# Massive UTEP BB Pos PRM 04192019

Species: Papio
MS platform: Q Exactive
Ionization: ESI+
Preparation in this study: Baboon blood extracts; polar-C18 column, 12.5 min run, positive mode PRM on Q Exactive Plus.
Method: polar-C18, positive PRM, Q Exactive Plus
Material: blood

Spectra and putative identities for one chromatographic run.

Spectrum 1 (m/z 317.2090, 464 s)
strong (>30%): 67.055 [C5H7+] 69.070 [C5H9+] 81.071 [C6H9+] 91.055 [C7H7+] 93.070 [C7H9+] 105.070 [C8H9+] 119.086 [C9H11+] 131.086 [C10H11+]
medium (5-30%): 55.055 [C4H7+] 79.055 [C6H7+] 83.086 [C6H11+] 85.065 [C5H9O+] 85.102 [C6H13+] 95.086 [C7H11+] 107.085 [C8H11+] 109.102 [C8H13+] 117.070 [C9H9+] 133.101 [C10H13+] 133.982 145.101 [C11H13+] 147.117 [C11H15+] 157.101 [C12H13+] 159.117 [C12H15+] 175.149 [C13H19+] 189.165 [C14H21+] 191.951 229.177 243.209 317.211 [C20H29O3+ precursor]
Interpretation: Best ion formula, uncertain: C20H29O3+. (p = 0.81)

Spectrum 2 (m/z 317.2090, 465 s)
strong (>30%): 67.055 [C5H7+] 79.055 [C6H7+] 81.070 [C6H9+] 91.055 [C7H7+] 93.070 [C7H9+] 105.070 [C8H9+] 119.085 [C9H11+]
medium (5-30%): 55.055 [C4H7+] 69.071 [C5H9+] 83.086 [C6H11+] 95.086 [C7H11+] 107.086 [C8H11+] 117.070 [C9H9+] 118.980 121.102 [C9H13+] 129.071 [C10H9+] 131.086 [C10H11+] 132.996 133.101 [C10H13+] 144.996 145.101 [C11H13+] 159.117 [C12H15+] 173.131 187.006 227.814 233.013 247.029 261.043 309.934 317.210 [C20H29O3+ precursor]
Interpretation: Best ion formula, uncertain: C20H29O3+. (p = 0.60)

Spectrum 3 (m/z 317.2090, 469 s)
strong (>30%): 67.055 [C5H7+] 81.070 [C6H9+] 91.055 [C7H7+] 105.070 [C8H9+] 117.070 [C9H9+] 119.086 [C9H11+] 131.086 [C10H11+] 145.101 [C11H13+] 285.221
medium (5-30%): 55.055 [C4H7+] 57.071 [C4H9+] 69.071 [C5H9+] 71.086 [C5H11+] 79.055 [C6H7+] 83.086 [C6H11+] 93.070 [C7H9+] 95.050 [C6H7O+] 95.086 [C7H11+] 107.086 [C8H11+] 129.070 [C10H9+] 132.996 133.101 [C10H13+] 141.070 [C11H9+] 157.101 [C12H13+] 159.117 [C12H15+] 169.102 [C13H13+] 171.117 [C13H15+] 173.096 [C12H13O+] 173.132 [C13H17+] 183.117 [C14H15+] 201.126 [C14H17O+] 243.211 [C18H27+] 267.213 317.212 [C20H29O3+ precursor]
Interpretation: Best ion formula, uncertain: C20H29O3+. (p = 0.81)

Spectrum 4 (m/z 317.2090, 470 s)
strong (>30%): 67.055 [C5H7+] 81.070 [C6H9+] 91.055 [C7H7+] 105.070 [C8H9+] 117.070 [C9H9+] 131.086 [C10H11+] 145.101 [C11H13+] 285.221
medium (5-30%): 55.055 [C4H7+] 57.071 [C4H9+] 69.070 [C5H9+] 79.055 [C6H7+] 93.070 [C7H9+] 95.086 [C7H11+] 107.086 [C8H11+] 119.086 [C9H11+] 121.102 [C9H13+] 129.070 [C10H9+] 133.101 [C10H13+] 141.070 [C11H9+] 143.085 [C11H11+] 147.117 [C11H15+] 157.101 [C12H13+] 159.117 [C12H15+] 169.101 [C13H13+] 173.132 [C13H17+] 175.147 [C13H19+] 183.117 [C14H15+] 187.112 [C13H15O+] 187.147 [C14H19+] 189.164 [C14H21+] 197.132 [C15H17+] 201.128 [C14H17O+] 201.164 [C15H21+] 243.211 [C18H27+] 267.211
Interpretation: Best ion formula, uncertain: C20H29O3+. (p = 0.81)

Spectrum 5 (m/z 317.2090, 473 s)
strong (>30%): 67.055 [C5H7+] 81.070 [C6H9+] 91.055 [C7H7+] 93.070 [C7H9+] 105.070 [C8H9+] 117.070 [C9H9+] 119.086 [C9H11+] 131.085 [C10H11+] 145.101 [C11H13+] 267.211 285.221
medium (5-30%): 55.055 [C4H7+] 69.070 [C5H9+] 79.055 [C6H7+] 95.086 [C7H11+] 107.086 [C8H11+] 121.101 [C9H13+] 129.070 [C10H9+] 133.101 [C10H13+] 141.069 [C11H9+] 143.085 [C11H11+] 147.117 [C11H15+] 155.085 [C12H11+] 157.101 [C12H13+] 159.080 [C11H11O+] 159.117 [C12H15+] 161.132 [C12H17+] 169.101 [C13H13+] 171.116 [C13H15+] 175.148 [C13H19+] 183.117 [C14H15+] 187.148 [C14H19+] 197.132 [C15H17+] 201.127 [C14H17O+] 201.164 [C15H21+] 243.211 [C18H27+]
Interpretation: Best ion formula, uncertain: C20H29O3+. (p = 0.81)

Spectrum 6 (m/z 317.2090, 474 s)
strong (>30%): 67.055 [C5H7+] 81.070 [C6H9+] 91.055 [C7H7+] 93.070 [C7H9+] 105.070 [C8H9+] 117.070 [C9H9+] 119.086 [C9H11+] 131.085 [C10H11+] 267.211 285.221
medium (5-30%): 55.055 [C4H7+] 57.071 [C4H9+] 69.071 [C5H9+] 79.055 [C6H7+] 95.086 [C7H11+] 107.086 [C8H11+] 121.101 [C9H13+] 129.070 [C10H9+] 133.101 [C10H13+] 141.070 [C11H9+] 143.085 [C11H11+] 145.101 [C11H13+] 147.117 [C11H15+] 159.117 [C12H15+] 169.101 [C13H13+] 173.133 [C13H17+] 175.148 [C13H19+] 183.117 [C14H15+] 187.112 [C13H15O+] 187.147 [C14H19+] 189.164 [C14H21+] 197.133 [C15H17+] 201.128 [C14H17O+] 201.164 [C15H21+] 243.211 [C18H27+] 317.213 [C20H29O3+ precursor]
Interpretation: Best ion formula, uncertain: C20H29O3+. (p = 0.81)

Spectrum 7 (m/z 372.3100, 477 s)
strong (>30%): 60.045 [C2H6NO+] 106.050 [C3H8NO3+]
medium (5-30%): 57.071 [C4H9+] 67.055 [C5H7+] 69.071 71.086 [C5H11+] 81.070 [C6H9+] 86.097 88.040 [C3H6NO2+] 95.086 [C7H11+] 184.073 283.263 356.212
weak (<5%): 57.066 79.055 83.086 85.102 [C6H13+] 89.060 109.102 [C8H13+] 125.000 163.013 172.073 269.268
Interpretation: Tentative: Ser-C18:0 (C21H41NO4, [M+H]+), C(CCCCCCCCC)CCCCCCCC(=O)NC(CO)C(=O)O, or a close isomer. Branching and double-bond position are not determined by this spectrum.

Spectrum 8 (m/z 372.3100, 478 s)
strong (>30%): 60.045 [C2H6NO+] 106.050 [C3H8NO3+]
medium (5-30%): 57.071 [C4H9+] 71.086 [C5H11+] 81.070 [C6H9+] 86.097 88.040 [C3H6NO2+] 95.086 [C7H11+] 184.073 283.262
weak (<5%): 55.055 67.055 [C5H7+] 69.070 80.903 83.086 85.102 [C6H13+] 97.101 98.097 106.921 109.102 [C8H13+] 116.962 119.085 134.117 196.165 216.824 295.204 344.175 356.211
Interpretation: Formula C21H41NO4, ion [M+H]+. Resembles Ser-C18:0 (CCCCCCCCCCCCCCCCCC(=O)NC(CO)C(=O)O) but not peak for peak; possibly an isomer. Chain isomers are possible.

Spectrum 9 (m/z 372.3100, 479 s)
strong (>30%): 60.045 [C2H6NO+] 106.050 [C3H8NO3+] 283.263
medium (5-30%): 57.071 [C4H9+] 67.055 [C5H7+] 69.071 71.086 [C5H11+] 81.070 [C6H9+] 83.086 86.097 88.040 [C3H6NO2+] 95.086 [C7H11+] 125.000 184.073 344.177 356.213
weak (<5%): 73.029 77.971 82.993 98.096 200.793 229.075 322.663 336.115 344.217
Interpretation: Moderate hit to Ser-C18:0, CCCCCCCCCCCCCCCCCC(=O)NC(CO)C(=O)O; C21H41NO4 as [M+H]+. The formula is firmer than the structure. The spectrum does not place double bonds or branches.

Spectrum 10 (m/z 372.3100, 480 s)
strong (>30%): 60.045 [C2H6NO+] 106.050 [C3H8NO3+] 184.074 283.262
medium (5-30%): 57.071 [C4H9+] 67.055 [C5H7+] 69.071 71.086 [C5H11+] 81.071 [C6H9+] 85.101 [C6H13+] 86.097 88.040 [C3H6NO2+] 91.054 95.086 [C7H11+] 125.000 344.177 356.214
weak (<5%): 179.901 191.084 236.861
Interpretation: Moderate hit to Ser-C18:0, CCCCCCCCCCCCCCCCCC(=O)NC(CO)C(=O)O; C21H41NO4 as [M+H]+. The formula is firmer than the structure. The spectrum does not place double bonds or branches.

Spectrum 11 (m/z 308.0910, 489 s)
strong (>30%): 67.055 [C5H7+] 81.070 95.086 109.101
medium (5-30%): 55.055 [C4H7+] 57.071 68.058 69.070 79.055 [C6H7+] 82.074 83.086 93.070 96.089 97.101 107.086 110.105 121.101 123.117 124.120 135.117 137.132 138.136 151.148 237.107
weak (<5%): 70.074 71.086 91.054 94.074 97.065 105.070 121.023 165.164 252.204 266.255 289.253 290.256
Interpretation: Level 4: C18H14NO4+.

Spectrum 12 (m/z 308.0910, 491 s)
strong (>30%): 67.055 [C5H7+] 81.070 95.086 109.101
medium (5-30%): 55.055 [C4H7+] 57.071 68.058 69.070 79.055 [C6H7+] 82.074 83.086 93.070 96.089 107.086 110.105 121.101 123.117 124.120 137.132 151.148 237.107
weak (<5%): 70.040 71.086 85.065 91.054 97.065 97.102 133.101 135.117 138.136 152.151 165.164 237.184 266.255 289.252 290.256
Interpretation: Precursor ion composition C18H14NO4+; no structure assigned.

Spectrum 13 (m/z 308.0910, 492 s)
strong (>30%): 67.055 [C5H7+] 81.070 95.086 109.101
medium (5-30%): 55.055 [C4H7+] 57.071 68.058 69.070 79.055 [C6H7+] 82.074 83.086 93.070 96.089 97.102 107.086 110.105 121.101 123.117 124.120 135.117 137.132 151.148 237.107
weak (<5%): 71.050 71.086 91.055 97.065 105.070 [C8H9+] 138.136 152.151 165.163 237.184 251.201 266.255 289.251 290.254
Interpretation: Formula only (level 4): ion C18H14NO4+; adduct uncertain.

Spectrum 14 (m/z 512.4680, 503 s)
strong (>30%): 85.029 [C4H5O2+] 184.074 512.464 [C31H62NO4+ precursor]
medium (5-30%): 57.034 [C3H5O+] 57.071 [C4H9+] 60.081 [C3H10N+] 61.029 [C2H5O2+] 81.071 [C6H9+] 83.086 [C6H11+] 86.097 [C5H12N+] 95.086 [C7H11+] 97.102 [C7H13+] 125.000 132.958 145.977 146.974 191.971 247.998 336.185 337.183 377.210 381.301
weak (<5%): 59.050 67.055 [C5H7+] 69.071 [C5H9+] 174.988 187.988 188.985 214.988 231.087 322.733 392.211 398.368 453.243 453.315 453.393 [C28H53O4+]
Interpretation: Lipid: CAR 24:0 (C31H61NO4, [M+H]+). Branching and the place of the chain on the backbone are not determined.

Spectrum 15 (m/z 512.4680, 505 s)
strong (>30%): 85.029 [C4H5O2+] 512.466 [C31H62NO4+ precursor]
medium (5-30%): 60.081 [C3H10N+] 184.073
weak (<5%): 57.034 57.071 71.086 81.071 85.102 86.097 [C5H12N+] 95.086 125.000 144.102 283.262 337.181 453.392
Interpretation: CAR 24:0, C31H61NO4, [M+H]+; acylcarnitine by its class-specific fragments.

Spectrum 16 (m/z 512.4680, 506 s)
strong (>30%): 85.029 [C4H5O2+] 512.464 [C31H62NO4+ precursor]
medium (5-30%): 57.071 [C4H9+] 60.081 [C3H10N+] 86.097 [C5H12N+] 184.073
weak (<5%): 57.034 71.086 81.070 88.076 95.086 102.092 124.999 144.101 256.263 [C16H34NO+] 283.264 [C18H35O2+] 453.390
Interpretation: Lipid: CAR 24:0 (C31H61NO4, [M+H]+).

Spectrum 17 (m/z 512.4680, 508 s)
strong (>30%): 85.029 [C4H5O2+] 184.073 512.462
medium (5-30%): 57.071 [C4H9+] 60.081 [C3H10N+] 86.097 [C5H12N+] 125.000 283.263 [C18H35O2+]
weak (<5%): 67.055 70.066 71.073 71.086 79.055 81.071 85.102 88.076 89.060 95.086 97.102 102.092 104.107 118.065 144.080 144.102 146.060 188.070 256.263 320.105 453.393
Interpretation: Lipid: CAR 24:0 (C31H61NO4, [M+H]+).
